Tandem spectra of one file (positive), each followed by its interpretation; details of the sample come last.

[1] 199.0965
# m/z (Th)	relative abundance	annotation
79.0542	94	C6H7+
85.0284	63	C4H5O2+
91.0542	180	C7H7+
93.0699	608	C7H9+
107.0492	100	C7H7O+ (C3H8O3 lost)
107.0856	112	C8H11+ (C2H4O4 lost)
117.0699	222	C9H9+ (CH6O4 lost)
119.0856	42	C9H11+ (CH4O4 lost)
121.0648	138	C8H9O+ (C2H6O3 lost)
125.0962	32
135.0805	999	C9H11O+ (CH2O2 + H2O lost)
139.0753	29
145.0649	91	C10H9O+ (3 H2O lost)
153.0911	366	C9H13O2+ (CH2O2 lost)
163.0754	762	C10H11O2+ (2 H2O lost)
181.0859	188	C10H13O3+ (H2O lost)
199.0965	536	C10H15O4+ (precursor)
Call: Composition C10H15O4+; not identified further. RT 6.0 min.

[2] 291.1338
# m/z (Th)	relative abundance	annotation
124.0758	386	C7H10NO+
136.0758	34	C8H10NO+
157.1012	48	C12H13+
171.1169	38	C13H15+
173.0961	36	C12H13O+
203.1067	55	C13H15O2+ (C2H4N2O2 lost)
215.1182	54	C13H15N2O+ (C2H4O3 lost)
217.0971	39	C12H13N2O2+ (C3H6O2 lost)
217.1225	45	C14H17O2+ (CH2N2O2 lost)
227.1069	43
228.1020	53	C14H14NO2+ (CH5NO2 lost)
230.1179	61	C14H16NO2+ (CH3NO2 lost)
231.1017	52	C14H15O3+ (CH4N2O lost)
231.1131	43	C13H15N2O2+ (C2H4O2 lost)
245.0808	36	C14H13O4+ (CH6N2 lost)
245.1285	599	C14H17N2O2+ (CH2O2 lost)
246.1124	79	C14H16NO3+ (CH3NO lost)
247.1442	49	C14H19N2O2+ (CO2 lost)
259.1082	78	C14H15N2O3+ (CH4O lost)
273.1236	217	C15H17N2O3+ (H2O lost)
274.1075	104	C15H16NO4+ (NH3 lost)
291.1342	999	C15H19N2O4+ (precursor)
Call: Composition C15H19N2O4+; not identified further. RT 6.1 min.

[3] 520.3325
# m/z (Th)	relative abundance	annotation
87.0441	88	C4H7O2+
89.0597	999	C4H9O2+
107.0703	31
131.0704	29	C6H11O3+
133.0859	605	C6H13O3+
177.1122	225	C8H17O4+
221.1385	33	C10H21O5+
503.3056	120	C22H47O12+ (NH3 lost)
Call: Neutral formula C22H46O12 ([M+NH4]+); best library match undecaethylene glycol, SMILES OCCOCCOCCOCCOCCOCCOCCOCCOCCOCCOCCO. Class: Organic oxygen compounds > Organooxygen compounds. RT 6.1 min.

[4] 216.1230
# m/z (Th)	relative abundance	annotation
79.0542	20	C6H7+
85.0284	21
91.0542	42	C7H7+
93.0699	160	C7H9+
107.0492	39	C7H7O+
107.0855	29	C8H11+
117.0699	82	C9H9+ (CH9NO4 lost)
121.0647	25	C8H9O+ (C2H9NO3 lost)
135.0805	336	C9H11O+ (CH7NO3 lost)
142.0499	25
145.0648	20	C10H9O+ (H9NO3 lost)
153.0911	278	C9H13O2+ (CH5NO2 lost)
156.0388	46
156.0656	29
163.0754	335	C10H11O2+ (2 H2O + NH3 lost)
181.0860	121	C10H13O3+ (H2O + NH3 lost)
199.0966	999	C10H15O4+ (NH3 lost)
216.1224	35	C10H18NO4+ (precursor)
Call: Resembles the [M+NH4]+ spectrum of Isolactarorufin (CC1(C)CC2C(C1)C(C)(O)C13CC1(COC3=O)C2O, m/z 284.1856); the precursor differs by -C5H8. 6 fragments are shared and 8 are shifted. So [M+NH4]+ of C10H14O4. The scaffold is a hypothesis. RT 6.1 min.

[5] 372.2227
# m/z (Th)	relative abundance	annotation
59.0495	171	C3H7O+
87.0442	29
89.0597	368	C4H9O2+
96.0808	22
103.0390	43	C4H7O3+
114.0914	100
117.0547	999	C5H9O3+
133.0860	198	C6H13O3+
146.1174	30
161.0809	103	C7H13O4+
177.1122	61	C8H17O4+
227.1753	33
242.1750	88	C13H24NO3+
259.2015	65
337.1287	24
355.1392	22
355.1964	101	C15H31O9+ (NH3 lost)
355.2588	31
372.2179	146
Call: Composition C15H34NO9+; not identified further. Class: Carboxylic acids and derivatives. RT 6.1 min.

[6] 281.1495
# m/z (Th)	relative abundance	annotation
56.0498	35
74.0601	404	C3H8NO+
84.0444	57	C4H6NO+
120.0808	722	C8H10N+
121.0648	35
122.0599	39
124.0758	60	C7H10NO+
163.0754	43	C10H11O2+
175.0752	38
180.1020	999	C10H14NO2+
189.0909	35
203.1179	47	C12H15N2O+ (C2H6O3 lost)
208.1336	48	C12H18NO2+ (C2H3NO2 lost)
217.0869	42	C13H13O3+ (CH8N2O lost)
221.1282	152	C12H17N2O2+ (C2H4O2 lost)
235.0973	49	C13H15O4+ (CH6N2 lost)
236.1280	33
249.0867	35
249.1228	45	C13H17N2O3+ (CH4O lost)
253.1546	44	C13H21N2O3+ (CO lost)
263.1391	63	C14H19N2O3+ (H2O lost)
281.1495	562	C14H21N2O4+ (precursor)
Call: C14H21N2O4+; most likely C14H20N2O4 as [M+H]+. No structure assigned. RT 6.1 min.
Possible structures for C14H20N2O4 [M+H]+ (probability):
- 21% COC(=O)C(Cc1ccccc1)NC(=O)C(N)C(C)O (in silico)
- 79% something else

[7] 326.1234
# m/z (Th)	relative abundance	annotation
174.0915	68	C11H12NO+
202.0860	225	C12H12NO2+
203.1069	122	C13H15O2+
220.0970	190	C12H14NO3+
230.0813	75	C13H12NO3+ (C2H8O4 lost)
230.1175	72	C14H16NO2+ (CH4O5 lost)
232.0965	218	C13H14NO3+ (C2H6O4 lost)
234.1125	130	C13H16NO3+ (C2H4O4 lost)
248.0910	263	C13H14NO4+ (C2H6O3 lost)
262.1076	194	C14H16NO4+ (CH2O2 + H2O lost)
262.1440	129
266.1015	290	C13H16NO5+ (C2H4O2 lost)
266.1385	178
276.0866	323	C14H14NO5+ (CH6O2 lost)
280.1186	182	C14H18NO5+ (CH2O2 lost)
290.1029	243	C15H16NO5+ (2 H2O lost)
290.1385	144
294.0964	306	C14H16NO6+ (CH4O lost)
308.1131	625	C15H18NO6+ (H2O lost)
308.1494	189
308.1858	118
326.1231	999	C15H20NO7+ (precursor)
Call: C15H20NO7+; most likely C15H19NO7 as [M+H]+. No structure assigned. RT 6.1 min.

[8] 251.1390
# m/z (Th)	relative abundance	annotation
59.0495	175	C3H7O+
105.0700	129	C8H9+
109.0648	116	C7H9O+
120.0808	951	C8H10N+
121.0649	122	C8H9O+
133.1014	122	C10H13+
145.0650	116	C10H9O+
147.0807	124	C10H11O+
159.1168	114	C12H15+ (CH4N2O3 lost)
163.0754	251	C10H11O2+ (C3H8N2O lost)
177.0912	204	C11H13O2+ (C2H6N2O lost)
180.1020	983	C10H14NO2+ (C3H5NO lost)
191.0706	225	C11H11O3+ (C2H8N2 lost)
191.1071	155	C12H15O2+ (CH4N2O lost)
191.1178	171	C11H15N2O+ (C2H4O2 lost)
205.0863	291	C12H13O3+ (CH6N2 lost)
219.1126	211	C12H15N2O2+ (CH4O lost)
233.0812	127
233.0922	122
233.1174	145
234.1125	130	C13H16NO3+ (NH3 lost)
251.1382	999	C13H19N2O3+ (precursor)
Call: Composition C13H19N2O3+; not identified further. Class: Carboxylic acids and derivatives. RT 6.1 min.

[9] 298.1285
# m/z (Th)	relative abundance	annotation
59.0495	230	C3H7O+
91.0544	103	C7H7+
107.0857	231	C8H11+
165.0912	713	C10H13O2+
176.0820	376
178.0867	108
192.1022	289	C11H14NO2+
202.0977	206
206.0816	176	C11H12NO3+ (C3H8O3 lost)
208.1085	325	C12H16O3+•
220.0972	286	C12H14NO3+ (C2H6O3 lost)
224.1645	205
234.1126	223	C13H16NO3+ (CH2O2 + H2O lost)
234.1240	569
238.1077	303	C12H16NO4+ (C2H4O2 lost)
248.0918	181	C13H14NO4+ (CH6O2 lost)
252.1229	859	C13H18NO4+ (CH2O2 lost)
266.1020	482	C13H16NO5+ (CH4O lost)
266.1504	211
280.1183	844	C14H18NO5+ (H2O lost)
280.1541	185
298.1289	999	C14H20NO6+ (precursor)
Call: C14H20NO6+; most likely C14H19NO6 as [M+H]+. No structure assigned. RT 6.1 min.

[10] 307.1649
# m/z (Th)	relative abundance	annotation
136.0757	70	C8H10NO+
145.1010	63	C11H13+
159.0805	58	C11H11O+
187.0749	53	C12H11O2+
187.1116	48	C13H15O+
188.1068	56	C12H14NO+
196.0966	57	C10H14NO3+
201.0909	85	C13H13O2+
215.1070	86	C14H15O2+ (C2H8N2O2 lost)
229.0855	54	C14H13O3+ (C2H10N2O lost)
229.1331	73	C14H17N2O+ (C2H6O3 lost)
233.1281	55	C13H17N2O2+ (C3H6O2 lost)
243.1009	57	C15H15O3+ (CH8N2O lost)
247.1075	155	C13H15N2O3+ (C3H8O lost)
247.1436	54	C14H19N2O2+ (C2H4O2 lost)
261.1122	77	C15H17O4+ (CH6N2 lost)
261.1235	47	C14H17N2O3+ (C2H6O lost)
275.1024	63
275.1392	106	C15H19N2O3+ (CH4O lost)
289.1198	122
289.1548	456	C16H21N2O3+ (H2O lost)
307.1648	999	C16H23N2O4+ (precursor)
Call: C16H23N2O4+; most likely C16H22N2O4 as [M+H]+. No structure assigned. RT 6.2 min.

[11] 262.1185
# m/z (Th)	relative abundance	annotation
69.0700	69	C5H9+
86.0964	98	C5H12N+
97.0648	8	C6H9O+
105.0448	9	C6H5N2+
148.0505	20	C7H6N3O+
149.0346	73	C7H5N2O2+
173.1074	45	C11H13N2+ (C2H3NO3 lost)
174.0663	24	C9H8N3O+ (C4H8O2 lost)
199.0867	30	C12H11N2O+ (CH5NO2 lost)
202.0611	107	C10H8N3O2+ (C3H8O lost)
216.1132	34	C12H14N3O+ (CH2O2 lost)
217.0972	330	C12H13N2O2+ (CH3NO lost)
220.0717	213	C10H10N3O3+ (C3H6 lost)
234.1237	155	C12H16N3O2+ (CO lost)
244.1080	8	C13H14N3O2+ (H2O lost)
262.1186	999	C13H16N3O3+ (precursor)
Call: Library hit: Imazapyr; C13H15N3O3; [M+H]+; c1(C2=NC(C)(C(C)C)C(=O)N2)ncccc1C(=O)O. RT 6.2 min.

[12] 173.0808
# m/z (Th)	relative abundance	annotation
67.0543	211	C5H7+
71.0492	179	C4H7O+
79.0543	174	C6H7+ (C2H6O4 lost)
85.0648	999	C5H9O+ (C3H4O3 lost)
95.0492	440	C6H7O+ (C2H6O3 lost)
105.0699	36
109.0648	39
109.1012	72
113.0597	552	C6H9O2+ (C2H4O2 lost)
115.0543	52
117.0700	90
123.0441	956	C7H7O2+ (CH6O2 lost)
127.0754	588	C7H11O2+ (CH2O2 lost)
131.0856	74
131.9743	39
141.0547	140	C7H9O3+ (CH4O lost)
145.0650	100
145.1013	168
155.0704	73	C8H11O3+ (H2O lost)
158.0728	50
159.0653	141	C7H11O4+ (CH2 lost)
173.0807	83	C8H13O4+ (precursor)
Call: Composition C8H13O4+; not identified further. RT 6.2 min.

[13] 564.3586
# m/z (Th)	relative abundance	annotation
87.0443	99	C4H7O2+
89.0597	999	C4H9O2+
107.0704	40
133.0860	655	C6H13O3+
177.1123	178	C8H17O4+
287.7573	20
397.3631	20
547.3324	86	C24H51O13+ (NH3 lost)
Call: Level 3: C24H50O13 | [M+NH4]+ | dodecaethylene glycol or isomer | OCCOCCOCCOCCOCCOCCOCCOCCOCCOCCOCCOCCO. Belongs to Organic oxygen compounds > Organooxygen compounds. RT 6.2 min.

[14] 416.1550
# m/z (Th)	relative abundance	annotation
69.0337	177	C4H5O+
73.0285	209	C3H5O2+
89.0598	507	C4H9O2+
103.0391	446	C4H7O3+
117.0549	214	C5H9O3+
133.0862	232	C6H13O3+
203.1068	178	C13H15O2+
261.1118	187	C15H17O4+
275.0919	249	C15H15O5+
289.1071	234	C16H17O5+
303.0872	214	C16H15O6+
317.1027	495	C17H17O6+ (CH9NO4 lost)
335.1123	352	C17H19O7+ (CH7NO3 lost)
335.1491	181
345.0973	197	C18H17O7+ (H9NO3 lost)
353.1239	660	C17H21O8+ (CH5NO2 lost)
363.1083	415	C18H19O8+ (2 H2O + NH3 lost)
363.1438	380
381.1183	999	C18H21O9+ (H2O + NH3 lost)
381.1561	181
399.1310	359
399.1662	174
Call: Composition C18H26NO10+; not identified further. RT 6.2 min.

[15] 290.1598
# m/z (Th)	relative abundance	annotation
97.1013	21
101.0597	204	C5H9O2+
109.0648	168	C7H9O+
111.0441	121	C6H7O2+
121.1012	88	C9H13+
123.0804	58	C8H11O+
123.1168	41	C9H15+
127.0754	282	C7H11O2+
139.1118	153	C9H15O+
157.1224	50	C9H17O2+
167.1068	162	C10H15O2+
168.1019	39
169.0860	999	C9H13O3+
181.1223	23
185.1173	130	C10H17O3+
191.1070	24
209.1173	26
227.1278	268	C12H19O4+ (CH5NO2 lost)
237.1124	23
255.1229	44	C13H19O5+ (H2O + NH3 lost)
273.1333	103	C13H21O6+ (NH3 lost)
290.1594	85	C13H24NO6+ (precursor)
Call: Composition C13H24NO6+; not identified further. RT 6.2 min.

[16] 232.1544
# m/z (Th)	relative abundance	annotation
69.0700	185	C5H9+
85.0284	78	C4H5O2+
87.0441	64	C4H7O2+
87.0804	24
96.0808	82	C6H10N+
97.0648	76	C6H9O+
99.0440	69	C5H7O2+
114.0914	999	C6H12NO+
115.0391	57	C5H7O3+
129.0910	165	C7H13O2+
137.0599	32
146.1177	531	C7H16NO2+ (C4H6O2 lost)
155.0703	46	C8H11O3+ (C3H11NO lost)
165.0549	29
183.0653	55
200.1282	140	C10H18NO3+ (CH4O lost)
201.0759	62
204.1021	37
214.1230	34
214.1439	209	C11H20NO3+ (H2O lost)
232.1545	191	C11H22NO4+ (precursor)
Call: Composition C11H22NO4+; not identified further. RT 6.2 min.

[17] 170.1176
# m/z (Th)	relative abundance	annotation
55.0546	320	C4H7+
57.0702	93	C4H9+
67.0543	180	C5H7+
69.0336	75	C4H5O+
79.0542	384	C6H7+ (C3H9NO2 lost)
81.0699	135	C6H9+ (C3H7NO2 lost)
83.0855	759	C6H11+ (C3H5NO2 lost)
86.0600	137	C4H8NO+ (C5H8O lost)
93.0699	178	C7H9+ (C2H7NO2 lost)
96.0525	90
97.1012	999	C7H13+ (C2H3NO2 lost)
100.0757	72	C5H10NO+ (C4H6O lost)
100.1120	124	C6H14N+ (C3H2O2 lost)
107.0855	803	C8H11+ (CH5NO2 lost)
109.1012	112	C8H13+ (CH3NO2 lost)
124.1121	571	C8H14N+ (CH2O2 lost)
125.0961	799	C8H13O+ (CH3NO lost)
135.0804	349	C9H11O+ (H2O + NH3 lost)
142.1227	335	C8H16NO+ (CO lost)
152.1069	68	C9H14NO+ (H2O lost)
153.0910	153	C9H13O2+ (NH3 lost)
170.1175	598	C9H16NO2+ (precursor)
Call: Composition C9H16NO2+; not identified further. RT 6.3 min.

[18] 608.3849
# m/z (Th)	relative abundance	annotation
87.0441	115	C4H7O2+
89.0596	999	C4H9O2+
107.0704	22
131.0703	44
133.0859	577	C6H13O3+
177.1122	216	C8H17O4+
591.3572	44
Call: [M+NH4]+ of C26H54O14. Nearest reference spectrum HO-PEG13-OH, OCCOCCOCCOCCOCCOCCOCCOCCOCCOCCOCCOCCOCCO; the fit is partial, so an isomer is as likely. RT 6.3 min.

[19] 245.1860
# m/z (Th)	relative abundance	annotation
55.0546	72	C4H7+
72.0809	999	C4H10N+
86.0964	300	C5H12N+
107.0493	42	C7H7O+
139.0755	42
143.0857	40
146.1176	678	C7H16NO2+ (C5H9NO lost)
153.0547	83
157.1012	76
167.0704	199
171.0807	42
171.1171	53
175.0756	40
185.0961	80
196.1331	22
199.0759	41
199.1121	50
203.1070	23
217.0861	37
227.1073	44
228.1601	71	C12H22NO3+ (NH3 lost)
245.1863	88	C12H25N2O3+ (precursor)
Call: C12H25N2O3+; most likely C12H24N2O3 as [M+H]+. No structure assigned. Class: Carboxylic acids and derivatives. RT 6.3 min.
Possible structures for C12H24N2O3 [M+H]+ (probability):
- 19% COC(=O)C(CC(C)C)NC(=O)C(N)C(C)C
- 81% something else

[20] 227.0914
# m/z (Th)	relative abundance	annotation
86.0965	66
93.0700	86	C7H9+
107.0492	499	C7H7O+
107.0856	88	C8H11+
121.0649	106	C8H9O+
121.1012	75	C9H13+
123.0805	140	C8H11O+
135.0442	73	C8H7O2+ (C3H8O3 lost)
135.0806	164	C9H11O+ (C2H4O4 lost)
139.0757	80	C8H11O2+ (C3H4O3 lost)
149.0598	155	C9H9O2+ (C2H6O3 lost)
149.0963	101	C10H13O+ (CH2O4 lost)
153.0548	308	C8H9O3+ (C3H6O2 lost)
163.0755	75	C10H11O2+ (CH2O2 + H2O lost)
167.0705	999	C9H11O3+ (C2H4O2 lost)
181.0858	197	C10H13O3+ (CH2O2 lost)
181.1013	82
199.0759	107
199.1122	120
209.0811	84	C11H13O4+ (H2O lost)
209.1175	88
227.0914	102	C11H15O5+ (precursor)
Call: Composition C11H15O5+; not identified further. RT 6.3 min.

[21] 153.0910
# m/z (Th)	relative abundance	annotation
55.0182	63	C3H3O+ (C6H10O lost)
55.0545	22
67.0543	65	C5H7+ (C4H6O2 lost)
71.0492	47	C4H7O+ (C5H6O lost)
79.0542	245	C6H7+ (C3H6O2 lost)
81.0699	29
83.0491	65	C5H7O+ (C4H6O lost)
83.0855	108	C6H11+ (C3H2O2 lost)
91.0542	72	C7H7+ (C2H6O2 lost)
93.0699	965	C7H9+ (C2H4O2 lost)
95.0492	378	C6H7O+ (C3H6O lost)
97.0648	38
107.0492	55	C7H7O+ (C2H6O lost)
107.0855	724	C8H11+ (CH2O2 lost)
109.0648	53	C7H9O+ (C2H4O lost)
111.0441	21
111.0804	252	C7H11O+ (C2H2O lost)
117.0699	68	C9H9+ (2 H2O lost)
125.0598	92	C7H9O2+ (C2H4 lost)
125.0961	45	C8H13O+ (CO lost)
135.0805	999	C9H11O+ (H2O lost)
153.0910	528	C9H13O2+ (precursor)
Call: Composition C9H13O2+; not identified further. May be an in-source fragment. RT 6.3 min.

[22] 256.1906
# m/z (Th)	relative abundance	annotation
81.0699	28	C6H9+
84.0809	11	C5H10N+
91.0542	14	C7H7+
95.0856	36	C7H11+
100.0757	153	C5H10NO+
101.0597	12	C5H9O2+
107.0855	28	C8H11+
124.0757	9	C7H10NO+
135.0804	9	C9H11O+
138.0914	11	C8H12NO+
138.1277	60	C9H16N+
150.0913	10
166.0864	11
178.0863	27
196.0969	60
210.1125	50
220.1696	26	C14H22NO+ (2 H2O lost)
224.0914	26
238.1075	35
238.1446	10
238.1801	153	C14H24NO2+ (H2O lost)
256.1907	999	C14H26NO3+ (precursor)
Call: Composition C14H26NO3+; not identified further. RT 6.3 min.

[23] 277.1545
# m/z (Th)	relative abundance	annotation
70.0652	612	C4H8N+
120.0808	457	C8H10N+
130.0864	999	C6H12NO2+
143.0856	34
145.1012	27
157.1011	31
173.0961	32
180.1023	78	C10H14NO2+ (C5H7NO lost)
185.0963	30
187.1116	27
189.0910	55	C12H13O2+ (C3H8N2O lost)
199.0754	29
203.1068	28
217.0860	50	C13H13O3+ (C2H8N2 lost)
217.0972	30
231.1015	44	C14H15O3+ (CH6N2 lost)
231.1379	34
245.0920	33
259.0965	32
259.1082	34
259.1329	28
277.1547	378	C15H21N2O3+ (precursor)
Call: C15H21N2O3+; most likely C15H20N2O3 as [M+H]+. No structure assigned. Class: Carboxylic acids and derivatives. RT 6.4 min.

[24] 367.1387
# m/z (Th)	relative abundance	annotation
105.0700	94	C8H9+
175.0758	110	C11H11O2+
188.0821	222
189.0912	129	C12H13O2+
215.0703	95	C13H11O3+
215.1066	191	C14H15O2+
217.0863	103	C13H13O3+
229.0861	107	C14H13O3+
229.1227	128	C15H17O2+
243.1018	96	C15H15O3+
247.0967	98	C14H15O4+
257.1176	121	C16H17O3+
271.0963	119	C16H15O4+ (C2H8O4 lost)
275.1275	121	C16H19O4+ (C2H4O4 lost)
285.1126	155	C17H17O4+ (CH6O4 lost)
289.1074	134	C16H17O5+ (C2H6O3 lost)
303.1218	171	C17H19O5+ (CH2O2 + H2O lost)
321.1334	112	C17H21O6+ (CH2O2 lost)
322.1400	999	C17H22O6+•
335.1252	257
349.1281	144	C18H21O7+ (H2O lost)
349.1432	124
Call: C18H23O8+; most likely C18H22O8 as [M+H]+. No structure assigned. RT 6.4 min.
Possible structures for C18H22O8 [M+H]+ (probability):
- 8% CC(O)C1OC(=O)CC2=C1C(O)C1OC(=O)C3(C)C(O)C4OC4C2(C)C13
- 3% CC(O)c1oc(=O)cc2c1CC1OC(=O)C3(C)C(O)C(O)C(O)C2(C)C13 (in silico)
- 89% something else

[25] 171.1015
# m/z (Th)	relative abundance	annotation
55.0182	72	C3H3O+
67.0544	56	C5H7+
79.0543	188	C6H7+ (C3H8O3 lost)
83.0491	62	C5H7O+ (C4H8O2 lost)
83.0855	240	C6H11+ (C3H4O3 lost)
89.0709	62
93.0699	791	C7H9+ (C2H6O3 lost)
95.0492	330	C6H7O+ (C3H8O2 lost)
97.0077	52
97.0649	59	C6H9O+ (C3H6O2 lost)
107.0855	676	C8H11+ (CH2O2 + H2O lost)
111.0442	65	C6H7O2+ (C3H8O lost)
111.0805	526	C7H11O+ (C2H4O2 lost)
117.0699	73	C9H9+ (3 H2O lost)
125.0598	103	C7H9O2+ (C2H6O lost)
125.0961	105	C8H13O+ (CH2O2 lost)
130.1592	144
135.0805	999	C9H11O+ (2 H2O lost)
143.0856	55
148.0185	69
153.0547	68
153.0911	769	C9H13O2+ (H2O lost)
Call: C9H15O3+; most likely C9H14O3 as [M+H]+. No structure assigned. RT 6.4 min.
Possible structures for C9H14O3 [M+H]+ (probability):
- 29% 5-(4-oxopentyl)oxolan-2-one, CC(=O)CCCC1CCC(=O)O1
- 8% 6-(3-oxobutyl)oxan-2-one, CC(=O)CCC1CCCC(=O)O1
- 63% something else

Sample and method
Listed for the study as a whole: Synechococcus, environmental samples
Mass spectrometer: Q Exactive
Preparation in this study: Positive mode LC-MS/MS on a Q Exactive; marine dissolved organic matter and algal extracts.
Sample metadata: method: positive mode MS/MS, Q Exactive
Dataset: DOM Interlab-LCMS 2021 - lab22
